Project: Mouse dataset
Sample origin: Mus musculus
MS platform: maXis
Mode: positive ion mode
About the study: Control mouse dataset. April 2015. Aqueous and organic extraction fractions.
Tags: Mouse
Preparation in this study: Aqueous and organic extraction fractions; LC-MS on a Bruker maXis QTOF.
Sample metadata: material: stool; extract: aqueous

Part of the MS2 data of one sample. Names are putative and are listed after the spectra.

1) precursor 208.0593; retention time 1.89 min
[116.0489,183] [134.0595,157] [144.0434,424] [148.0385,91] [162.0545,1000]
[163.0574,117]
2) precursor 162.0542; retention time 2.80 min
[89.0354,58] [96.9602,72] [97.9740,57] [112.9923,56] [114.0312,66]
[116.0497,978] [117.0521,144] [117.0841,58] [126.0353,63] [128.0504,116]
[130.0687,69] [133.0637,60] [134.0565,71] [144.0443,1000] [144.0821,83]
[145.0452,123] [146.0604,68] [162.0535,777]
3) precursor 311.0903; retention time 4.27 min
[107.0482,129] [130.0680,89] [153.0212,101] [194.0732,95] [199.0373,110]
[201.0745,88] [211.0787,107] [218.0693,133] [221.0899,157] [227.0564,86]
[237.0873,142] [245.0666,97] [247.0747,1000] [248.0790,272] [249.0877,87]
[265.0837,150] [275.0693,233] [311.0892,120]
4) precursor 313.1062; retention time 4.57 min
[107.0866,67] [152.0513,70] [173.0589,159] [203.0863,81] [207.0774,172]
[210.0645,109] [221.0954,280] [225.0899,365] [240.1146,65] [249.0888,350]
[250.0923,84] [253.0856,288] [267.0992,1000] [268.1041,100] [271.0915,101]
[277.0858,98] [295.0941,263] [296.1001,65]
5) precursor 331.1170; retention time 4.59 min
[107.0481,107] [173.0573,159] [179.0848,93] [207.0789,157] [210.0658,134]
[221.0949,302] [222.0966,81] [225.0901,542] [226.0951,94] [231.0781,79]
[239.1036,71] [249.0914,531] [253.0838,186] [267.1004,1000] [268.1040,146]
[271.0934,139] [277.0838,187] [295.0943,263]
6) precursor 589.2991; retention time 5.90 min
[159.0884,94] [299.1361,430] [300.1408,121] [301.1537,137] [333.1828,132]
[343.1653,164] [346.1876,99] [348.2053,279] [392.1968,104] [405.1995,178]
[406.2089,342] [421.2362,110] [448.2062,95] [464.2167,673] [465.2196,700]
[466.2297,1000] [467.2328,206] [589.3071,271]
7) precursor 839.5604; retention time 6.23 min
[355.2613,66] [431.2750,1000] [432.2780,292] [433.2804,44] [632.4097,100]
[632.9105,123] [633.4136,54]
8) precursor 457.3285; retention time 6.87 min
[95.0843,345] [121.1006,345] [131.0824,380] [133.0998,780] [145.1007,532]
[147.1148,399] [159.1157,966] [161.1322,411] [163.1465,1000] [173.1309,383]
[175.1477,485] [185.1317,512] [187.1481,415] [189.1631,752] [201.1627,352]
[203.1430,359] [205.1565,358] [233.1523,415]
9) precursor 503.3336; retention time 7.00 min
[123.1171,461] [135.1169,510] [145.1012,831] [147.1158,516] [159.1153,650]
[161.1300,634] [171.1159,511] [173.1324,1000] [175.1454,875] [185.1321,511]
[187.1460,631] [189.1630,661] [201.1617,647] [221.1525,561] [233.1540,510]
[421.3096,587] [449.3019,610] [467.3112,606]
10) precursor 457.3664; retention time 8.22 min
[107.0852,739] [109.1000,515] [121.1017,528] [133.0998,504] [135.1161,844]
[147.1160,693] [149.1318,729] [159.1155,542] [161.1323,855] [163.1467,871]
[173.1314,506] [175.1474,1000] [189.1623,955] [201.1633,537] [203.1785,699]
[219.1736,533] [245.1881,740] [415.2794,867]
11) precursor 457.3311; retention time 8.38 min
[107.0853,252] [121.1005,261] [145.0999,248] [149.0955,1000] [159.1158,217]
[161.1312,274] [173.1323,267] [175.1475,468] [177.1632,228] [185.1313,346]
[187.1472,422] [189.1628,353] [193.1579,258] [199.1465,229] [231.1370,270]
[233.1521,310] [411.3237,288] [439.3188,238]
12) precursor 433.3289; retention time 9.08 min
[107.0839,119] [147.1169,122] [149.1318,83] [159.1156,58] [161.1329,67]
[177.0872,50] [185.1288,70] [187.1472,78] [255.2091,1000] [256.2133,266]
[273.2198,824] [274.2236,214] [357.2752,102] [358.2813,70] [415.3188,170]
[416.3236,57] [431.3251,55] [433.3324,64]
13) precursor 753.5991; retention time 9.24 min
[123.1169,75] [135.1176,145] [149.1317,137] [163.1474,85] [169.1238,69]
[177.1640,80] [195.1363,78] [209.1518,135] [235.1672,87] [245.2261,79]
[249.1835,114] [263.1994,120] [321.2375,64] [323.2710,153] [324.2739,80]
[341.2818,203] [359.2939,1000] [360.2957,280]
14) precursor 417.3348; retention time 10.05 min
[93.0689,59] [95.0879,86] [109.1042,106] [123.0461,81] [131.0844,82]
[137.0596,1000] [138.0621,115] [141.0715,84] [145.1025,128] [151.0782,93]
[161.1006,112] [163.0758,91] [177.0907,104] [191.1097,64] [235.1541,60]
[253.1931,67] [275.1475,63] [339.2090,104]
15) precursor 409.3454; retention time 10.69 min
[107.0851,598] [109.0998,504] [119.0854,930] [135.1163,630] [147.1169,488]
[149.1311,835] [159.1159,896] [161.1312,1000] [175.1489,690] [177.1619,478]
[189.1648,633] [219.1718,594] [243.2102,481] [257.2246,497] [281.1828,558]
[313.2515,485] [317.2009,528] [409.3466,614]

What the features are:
1 (208.0593): Likely formula C10H9NO4 ([M+H]+, ion C10H10NO4+). Likely class: Indoles and derivatives.
Peak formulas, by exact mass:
- 162.0545 C9H8NO2+
- 148.0385 C8H6NO2+
- 144.0434 C9H6NO+
- 134.0595 C8H8NO+
- 116.0489 C8H6N+
Chance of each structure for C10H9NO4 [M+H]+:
- 2-(7-hydroxy-2-oxo-1,3-dihydroindol-3-yl)acetic acid, O=C(O)CC1C(=O)Nc2c(O)cccc21 0.14
- 2-(6-hydroxy-2-oxo-1,3-dihydroindol-3-yl)acetic acid, O=C(O)CC1C(=O)Nc2cc(O)ccc21 0.05
- 2-(5-hydroxy-2-oxo-1,3-dihydroindol-3-yl)acetic acid, O=C(O)CC1C(=O)Nc2ccc(O)cc21 (in silico) 0.03
- none of these 0.78
2 (162.0542): Likely formula C9H7NO2 ([M+H]+, ion C9H8NO2+).
Peak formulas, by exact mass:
- 162.0535 precursor
- 144.0443 C9H6NO+
- 116.0497 C8H6N+
Chance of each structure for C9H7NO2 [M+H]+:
- 2,8-Quinolinediol, O=c1ccc2cccc(O)c2[nH]1 0.14
- 3-hydroxy-1H-quinolin-2-one, O=c1[nH]c2ccccc2cc1O 0.04
- Indole-3-carboxylic acid, O=C(O)c1c[nH]c2ccccc12 0.04
- none of these 0.78
3 (311.0903): Ion formula C18H15O5+; adduct and structure open.
Peak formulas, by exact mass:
- 311.0892 precursor
- 275.0693 C18H11O3+
- 265.0837 C17H13O3+
- 247.0747 C17H11O2+
- 199.0373 C12H7O3+
- 107.0482 C7H7O+
4 (313.1062): Likely formula C18H16O5 ([M+H]+, ion C18H17O5+).
Peak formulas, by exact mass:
- 295.0941 C18H15O4+
- 277.0858 C18H13O3+
- 267.0992 C17H15O3+
- 253.0856 C16H13O3+
- 249.0888 C17H13O2+
- 225.0899 C15H13O2+
- 221.0954 C16H13O+
- 173.0589 C11H9O2+
5 (331.1170): Likely formula C18H18O6 ([M+H]+, ion C18H19O6+).
Peak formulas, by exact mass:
- 295.0943 C18H15O4+
- 277.0838 C18H13O3+
- 267.1004 C17H15O3+
- 253.0838 C16H13O3+
- 225.0901 C15H13O2+
- 221.0949 C16H13O+
- 210.0658 C14H10O2+•
- 207.0789 C15H11O+
- 179.0848 C14H11+
- 107.0481 C7H7O+
6 (589.2991): Likely formula C33H40N4O6 ([M+H]+, ion C33H41N4O6+). Likely class: Tetrapyrroles and derivatives.
Peak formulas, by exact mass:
- 466.2297 C26H32N3O5+
- 464.2167 C26H30N3O5+
- 406.2089 C24H28N3O3+
- 405.1995 C21H29N2O6+
- 348.2053 C22H26N3O+
- 343.1653 C19H23N2O4+
- 333.1828 C23H25O2+
- 301.1537 C17H21N2O3+
- 299.1361 C17H19N2O3+
7 (839.5604): Ion formula C48H80NaO10+; adduct and structure open. Likely class: Steroids and steroid derivatives.
Peak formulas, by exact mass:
- 355.2613 C24H35O2+
8 (457.3285): Ion formula C29H45O4+; adduct and structure open.
Peak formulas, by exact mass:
- 233.1523 C15H21O2+
- 203.1430 C14H19O+
- 201.1627 C15H21+
- 189.1631 C14H21+
- 187.1481 C14H19+
- 185.1317 C14H17+
- 175.1477 C13H19+
- 173.1309 C13H17+
- 163.1465 C12H19+
- 161.1322 C12H17+
- 159.1157 C12H15+
- 145.1007 C11H13+
- 133.0998 C10H13+
- 121.1006 C9H13+
- 95.0843 C7H11+
9 (503.3336): Ion formula C30H47O6+; adduct and structure open.
Peak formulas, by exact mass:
- 467.3112 C30H43O4+
- 449.3019 C30H41O3+
- 421.3096 C29H41O2+
- 221.1525 C14H21O2+
- 189.1630 C14H21+
- 185.1321 C14H17+
- 173.1324 C13H17+
- 171.1159 C13H15+
- 159.1153 C12H15+
- 147.1158 C11H15+
- 145.1012 C11H13+
- 135.1169 C10H15+
- 123.1171 C9H15+
10 (457.3664): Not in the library, but it fragments like Soyaspongenol C (CC1(C)C=CC2(C)CCC3(C)C(=CCC4C5(C)CCC(O)C(C)(CO)C5CCC43C)C2C1) offset by +15.9949 = +O. Ion C30H49O3+, neutral C30H48O3. Reads as an extra oxygen (hydroxylated or oxidized form). The formula is firmer than the structure.
Peak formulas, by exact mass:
- 245.1881 C17H25O+
- 219.1736 C15H23O+
- 203.1785 C15H23+
- 201.1633 C15H21+
- 189.1623 C14H21+
- 175.1474 C13H19+
- 173.1314 C13H17+
- 163.1467 C12H19+
- 161.1323 C12H17+
- 159.1155 C12H15+
- 149.1318 C11H17+
- 147.1160 C11H15+
- 135.1161 C10H15+
- 133.0998 C10H13+
- 109.1000 C8H13+
- 107.0852 C8H11+
11 (457.3311): Ion formula C29H45O4+; adduct and structure open.
Peak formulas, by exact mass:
- 439.3188 C29H43O3+
- 411.3237 C28H43O2+
- 233.1521 C15H21O2+
- 231.1370 C15H19O2+
- 199.1465 C15H19+
- 193.1579 C13H21O+
- 189.1628 C14H21+
- 187.1472 C14H19+
- 185.1313 C14H17+
- 177.1632 C13H21+
- 175.1475 C13H19+
- 173.1323 C13H17+
- 161.1312 C12H17+
- 159.1158 C12H15+
- 149.0955 C10H13O+
- 145.0999 C11H13+
- 121.1005 C9H13+
- 107.0853 C8H11+
12 (433.3289): Likely formula C27H44O4 ([M+H]+, ion C27H45O4+).
Peak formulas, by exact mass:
- 415.3188 C27H43O3+
- 273.2198 C19H29O+
- 255.2091 C19H27+
- 187.1472 C14H19+
- 159.1156 C12H15+
- 149.1318 C11H17+
- 147.1169 C11H15+
13 (753.5991): Ion formula C48H81O6+; adduct and structure open. Likely class: Steroids and steroid derivatives.
Peak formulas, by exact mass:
- 359.2939 C24H39O2+
- 341.2818 C24H37O+
- 323.2710 C24H35+
- 263.1994 C17H27O2+
- 249.1835 C16H25O2+
- 245.2261 C18H29+
- 235.1672 C15H23O2+
- 209.1518 C13H21O2+
- 195.1363 C12H19O2+
- 163.1474 C12H19+
- 149.1317 C11H17+
- 123.1169 C9H15+
14 (417.3348): Ion formula C27H45O3+; adduct and structure open.
Peak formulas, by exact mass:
- 177.0907 C11H13O2+
- 137.0596 C8H9O2+
- 131.0844 C10H11+
- 93.0689 C7H9+
15 (409.3454): Ion formula C29H45O+; adduct and structure open.
Peak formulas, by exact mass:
- 409.3466 precursor
- 313.2515 C22H33O+
- 257.2246 C19H29+
- 243.2102 C18H27+
- 161.1312 C12H17+
- 159.1159 C12H15+
- 149.1311 C11H17+
- 147.1169 C11H15+
- 135.1163 C10H15+
- 119.0854 C9H11+
- 109.0998 C8H13+
- 107.0851 C8H11+
